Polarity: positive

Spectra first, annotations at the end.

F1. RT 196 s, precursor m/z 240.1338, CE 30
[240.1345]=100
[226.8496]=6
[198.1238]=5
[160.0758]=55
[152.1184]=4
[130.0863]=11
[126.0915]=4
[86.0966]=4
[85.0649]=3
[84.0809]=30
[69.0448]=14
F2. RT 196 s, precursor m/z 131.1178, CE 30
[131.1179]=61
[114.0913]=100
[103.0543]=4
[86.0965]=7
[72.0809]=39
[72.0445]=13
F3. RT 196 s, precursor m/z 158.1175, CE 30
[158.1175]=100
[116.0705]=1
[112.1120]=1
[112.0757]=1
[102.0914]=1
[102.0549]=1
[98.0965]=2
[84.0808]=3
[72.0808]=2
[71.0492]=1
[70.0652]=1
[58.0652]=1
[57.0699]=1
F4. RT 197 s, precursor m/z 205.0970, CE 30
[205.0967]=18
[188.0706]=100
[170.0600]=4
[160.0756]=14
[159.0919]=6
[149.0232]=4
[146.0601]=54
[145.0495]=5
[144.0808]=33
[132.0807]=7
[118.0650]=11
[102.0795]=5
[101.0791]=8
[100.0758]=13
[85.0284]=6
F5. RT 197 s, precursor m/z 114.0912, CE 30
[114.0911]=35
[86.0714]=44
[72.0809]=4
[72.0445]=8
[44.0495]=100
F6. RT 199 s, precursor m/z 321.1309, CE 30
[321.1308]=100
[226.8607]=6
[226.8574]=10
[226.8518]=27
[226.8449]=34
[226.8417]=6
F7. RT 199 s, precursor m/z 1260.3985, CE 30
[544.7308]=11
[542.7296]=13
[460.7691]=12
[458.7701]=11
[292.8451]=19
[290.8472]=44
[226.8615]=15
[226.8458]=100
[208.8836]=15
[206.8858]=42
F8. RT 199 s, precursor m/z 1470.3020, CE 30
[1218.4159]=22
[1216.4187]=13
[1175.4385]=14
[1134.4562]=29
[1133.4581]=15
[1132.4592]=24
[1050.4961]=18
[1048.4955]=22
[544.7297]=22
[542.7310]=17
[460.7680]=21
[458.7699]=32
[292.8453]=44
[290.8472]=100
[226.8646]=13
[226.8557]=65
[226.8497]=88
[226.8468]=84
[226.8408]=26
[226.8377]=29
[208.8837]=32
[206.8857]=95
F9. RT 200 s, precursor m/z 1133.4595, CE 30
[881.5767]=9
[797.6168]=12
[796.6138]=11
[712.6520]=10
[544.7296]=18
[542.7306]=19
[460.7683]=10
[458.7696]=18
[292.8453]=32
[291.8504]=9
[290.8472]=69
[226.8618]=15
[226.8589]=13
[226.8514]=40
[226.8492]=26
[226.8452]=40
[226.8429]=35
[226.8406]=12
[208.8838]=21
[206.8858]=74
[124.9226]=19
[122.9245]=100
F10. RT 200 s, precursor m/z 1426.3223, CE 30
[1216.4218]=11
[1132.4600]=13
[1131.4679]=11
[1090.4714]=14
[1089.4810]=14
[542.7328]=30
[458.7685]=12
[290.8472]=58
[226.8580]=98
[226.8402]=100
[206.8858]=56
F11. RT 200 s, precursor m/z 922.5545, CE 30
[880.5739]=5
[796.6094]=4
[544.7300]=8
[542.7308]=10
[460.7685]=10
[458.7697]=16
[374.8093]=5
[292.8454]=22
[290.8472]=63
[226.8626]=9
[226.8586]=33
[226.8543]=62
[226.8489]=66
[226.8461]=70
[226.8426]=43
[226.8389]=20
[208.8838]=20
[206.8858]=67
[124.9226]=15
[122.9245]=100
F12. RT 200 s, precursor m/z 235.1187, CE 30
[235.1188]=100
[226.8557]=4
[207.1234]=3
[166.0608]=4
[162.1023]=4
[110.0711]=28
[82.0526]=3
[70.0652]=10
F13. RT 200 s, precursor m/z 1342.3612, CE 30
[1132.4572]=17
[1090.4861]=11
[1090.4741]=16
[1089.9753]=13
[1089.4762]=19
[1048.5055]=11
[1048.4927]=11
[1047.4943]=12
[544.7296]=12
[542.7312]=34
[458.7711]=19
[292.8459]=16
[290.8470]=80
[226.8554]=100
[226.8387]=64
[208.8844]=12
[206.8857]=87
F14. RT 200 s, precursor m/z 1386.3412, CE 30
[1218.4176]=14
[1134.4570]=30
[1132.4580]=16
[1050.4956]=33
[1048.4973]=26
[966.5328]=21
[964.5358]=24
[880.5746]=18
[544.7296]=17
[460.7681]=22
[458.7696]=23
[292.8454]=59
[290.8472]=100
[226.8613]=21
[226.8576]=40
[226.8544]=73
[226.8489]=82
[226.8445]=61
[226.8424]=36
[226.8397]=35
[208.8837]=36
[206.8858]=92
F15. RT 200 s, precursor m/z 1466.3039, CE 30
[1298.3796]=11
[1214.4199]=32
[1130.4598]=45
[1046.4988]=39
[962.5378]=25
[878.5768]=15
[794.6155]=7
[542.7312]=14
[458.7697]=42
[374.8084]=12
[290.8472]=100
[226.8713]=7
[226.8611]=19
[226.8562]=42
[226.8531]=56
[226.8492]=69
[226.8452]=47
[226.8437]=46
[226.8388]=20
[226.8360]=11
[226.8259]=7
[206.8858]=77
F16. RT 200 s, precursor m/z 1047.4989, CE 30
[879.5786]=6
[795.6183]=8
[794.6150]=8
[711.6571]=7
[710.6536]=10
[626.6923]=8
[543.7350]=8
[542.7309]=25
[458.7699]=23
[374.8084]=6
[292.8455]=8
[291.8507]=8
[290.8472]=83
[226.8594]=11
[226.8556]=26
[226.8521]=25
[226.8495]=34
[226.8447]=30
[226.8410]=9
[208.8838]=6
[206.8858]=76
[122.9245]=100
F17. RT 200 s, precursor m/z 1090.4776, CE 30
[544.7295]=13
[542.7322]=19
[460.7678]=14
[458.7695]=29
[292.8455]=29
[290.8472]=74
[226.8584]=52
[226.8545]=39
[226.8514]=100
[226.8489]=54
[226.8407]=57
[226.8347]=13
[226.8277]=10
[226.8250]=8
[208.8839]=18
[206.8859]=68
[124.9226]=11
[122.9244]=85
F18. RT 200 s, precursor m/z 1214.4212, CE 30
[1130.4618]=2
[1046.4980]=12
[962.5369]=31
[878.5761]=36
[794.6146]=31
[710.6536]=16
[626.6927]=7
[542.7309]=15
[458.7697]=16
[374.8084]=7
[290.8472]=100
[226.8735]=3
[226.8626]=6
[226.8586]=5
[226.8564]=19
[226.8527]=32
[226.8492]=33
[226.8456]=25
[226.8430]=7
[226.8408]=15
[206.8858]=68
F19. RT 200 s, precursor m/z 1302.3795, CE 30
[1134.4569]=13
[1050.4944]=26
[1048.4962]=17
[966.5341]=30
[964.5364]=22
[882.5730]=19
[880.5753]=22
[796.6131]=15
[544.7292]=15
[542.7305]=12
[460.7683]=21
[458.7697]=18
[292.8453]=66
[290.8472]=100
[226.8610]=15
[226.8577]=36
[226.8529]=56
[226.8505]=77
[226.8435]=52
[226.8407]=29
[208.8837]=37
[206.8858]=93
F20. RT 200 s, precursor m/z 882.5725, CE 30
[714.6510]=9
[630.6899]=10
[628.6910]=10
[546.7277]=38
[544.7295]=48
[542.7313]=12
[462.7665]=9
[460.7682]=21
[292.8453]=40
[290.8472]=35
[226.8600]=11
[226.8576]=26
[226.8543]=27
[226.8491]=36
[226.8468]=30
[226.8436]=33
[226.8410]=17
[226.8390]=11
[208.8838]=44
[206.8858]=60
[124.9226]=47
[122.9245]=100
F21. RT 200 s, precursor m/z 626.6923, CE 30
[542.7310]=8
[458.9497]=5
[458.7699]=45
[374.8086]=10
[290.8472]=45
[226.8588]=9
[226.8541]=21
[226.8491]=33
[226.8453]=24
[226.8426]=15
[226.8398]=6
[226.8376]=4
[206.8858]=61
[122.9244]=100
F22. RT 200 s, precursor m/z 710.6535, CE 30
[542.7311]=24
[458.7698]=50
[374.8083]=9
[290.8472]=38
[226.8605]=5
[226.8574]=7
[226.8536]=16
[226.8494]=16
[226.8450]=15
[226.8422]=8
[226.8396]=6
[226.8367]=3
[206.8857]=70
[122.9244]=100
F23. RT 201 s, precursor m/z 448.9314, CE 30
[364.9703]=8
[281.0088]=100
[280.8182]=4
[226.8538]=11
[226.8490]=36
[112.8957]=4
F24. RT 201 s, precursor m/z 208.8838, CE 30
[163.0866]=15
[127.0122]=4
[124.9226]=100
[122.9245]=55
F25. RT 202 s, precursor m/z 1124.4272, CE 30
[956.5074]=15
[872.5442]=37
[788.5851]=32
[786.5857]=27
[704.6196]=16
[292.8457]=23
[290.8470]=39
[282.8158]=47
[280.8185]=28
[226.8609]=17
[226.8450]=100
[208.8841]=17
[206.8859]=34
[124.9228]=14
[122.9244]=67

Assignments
F1 (240.1338): Ion C11H18N3O3+, likely [M+H]+ of C11H17N3O3; structure open. Likely class: Carboxylic acids and derivatives.
Chance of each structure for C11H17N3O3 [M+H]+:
- CC(=O)NC(CCCCn1ccnc1)C(=O)O (in silico), p=0.17
- not listed, p=0.83
Annotated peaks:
- m/z 240.1345 C11H18N3O3+ precursor
- m/z 198.1238 C9H16N3O2+ (loss of C2H2O)
- m/z 160.0758 C10H10NO+ (loss of CH8N2O2)
- m/z 152.1184 C8H14N3+ (loss of C3H4O3)
- m/z 130.0863 C6H12NO2+
- m/z 126.0915 C7H12NO+
- m/z 86.0966 C5H12N+
- m/z 85.0649 C5H9O+
- m/z 84.0809 C5H10N+
- m/z 69.0448 C3H5N2+
F2 (131.1178): Best structure, with high confidence: N-acetylputrescine, CC(=O)NCCCCN (C6H14N2O, [M+H]+). Likely class: Carboximidic acids and derivatives.
Chance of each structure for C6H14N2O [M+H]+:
- N-acetylputrescine, CC(=O)NCCCCN, p=0.99
- not listed, p=0.01
Annotated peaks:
- m/z 131.1179 C6H15N2O+ precursor
- m/z 114.0913 C6H12NO+ (loss of NH3)
- m/z 86.0965 C5H12N+ (loss of CH3NO)
- m/z 72.0809 C4H10N+ (loss of C2H5NO)
- m/z 72.0445 C3H6NO+ (loss of C3H9N)
F3 (158.1175): The ion is C8H16NO2+.
Annotated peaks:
- m/z 158.1175 C8H16NO2+ precursor
- m/z 116.0705 C5H10NO2+ (loss of C3H6)
- m/z 112.1120 C7H14N+ (loss of CH2O2)
- m/z 112.0757 C6H10NO+ (loss of C2H6O)
- m/z 102.0914 C5H12NO+ (loss of C3H4O)
- m/z 102.0549 C4H8NO2+ (loss of C4H8)
- m/z 98.0965 C6H12N+ (loss of C2H4O2)
- m/z 84.0808 C5H10N+ (loss of C3H6O2)
- m/z 72.0808 C4H10N+ (loss of C4H6O2)
- m/z 71.0492 C4H7O+ (loss of C4H9NO)
- m/z 70.0652 C4H8N+ (loss of C4H8O2)
- m/z 58.0652 C3H8N+
- m/z 57.0699 C4H9+
F4 (205.0970): [M+H]+ of Tryptophan (C11H12N2O2); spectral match. NC(Cc1c[nH]c2ccccc12)C(=O)O The spectrum does not separate it from O=C(O)CNCc1c[nH]c2ccccc12. Class: Indoles and derivatives.
Annotated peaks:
- m/z 205.0967 C11H13N2O2+ precursor
- m/z 188.0706 C11H10NO2+ (loss of NH3)
- m/z 170.0600 C11H8NO+ (loss of H2O + NH3)
- m/z 160.0756 C10H10NO+ (loss of CH3NO)
- m/z 159.0919 C10H11N2+ (loss of CH2O2)
- m/z 146.0601 C9H8NO+ (loss of C2H5NO)
- m/z 144.0808 C10H10N+ (loss of CH3NO2)
- m/z 132.0807 C9H10N+ (loss of C2H3NO2)
- m/z 118.0650 C8H8N+ (loss of C3H5NO2)
F5 (114.0912): The ion is C6H12NO+.
Annotated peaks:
- m/z 114.0911 C6H12NO+ precursor
- m/z 72.0445 C3H6NO+ (loss of C3H6)
- m/z 44.0495 C2H6N+ (loss of C4H6O)
F6 (321.1309): Unknown.
F7 (1260.3985): Unassigned.
F8 (1470.3020): No annotation.
F9 (1133.4595): Unknown.
F10 (1426.3223): No confident match or formula.
F11 (922.5545): No annotation.
F12 (235.1187): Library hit: Cyclo(his-pro); C11H14N4O2; [M+H]+; C1CCN2C(=O)C(Cc3cnc[nH]3)NC(=O)C12. (Organic acids and derivatives > Carboxylic acids and derivatives).
Annotated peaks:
- m/z 235.1188 C11H15N4O2+ precursor
- m/z 207.1234 C10H15N4O+ (loss of CO)
- m/z 166.0608 C7H8N3O2+ (loss of C4H7N)
- m/z 162.1023 C9H12N3+ (loss of C2H3NO2)
- m/z 110.0711 C5H8N3+
- m/z 70.0652 C4H8N+
F13 (1342.3612): Unassigned.
F14 (1386.3412): No annotation.
F15 (1466.3039): Not annotated.
F16 (1047.4989): Not annotated.
F17 (1090.4776): Not annotated.
F18 (1214.4212): No annotation.
F19 (1302.3795): Not annotated.
F20 (882.5725): No confident match or formula.
F21 (626.6923): No confident match or formula.
F22 (710.6535): Not annotated.
F23 (448.9314): No confident match or formula.
F24 (208.8838): Unassigned.
F25 (1124.4272): Unknown.
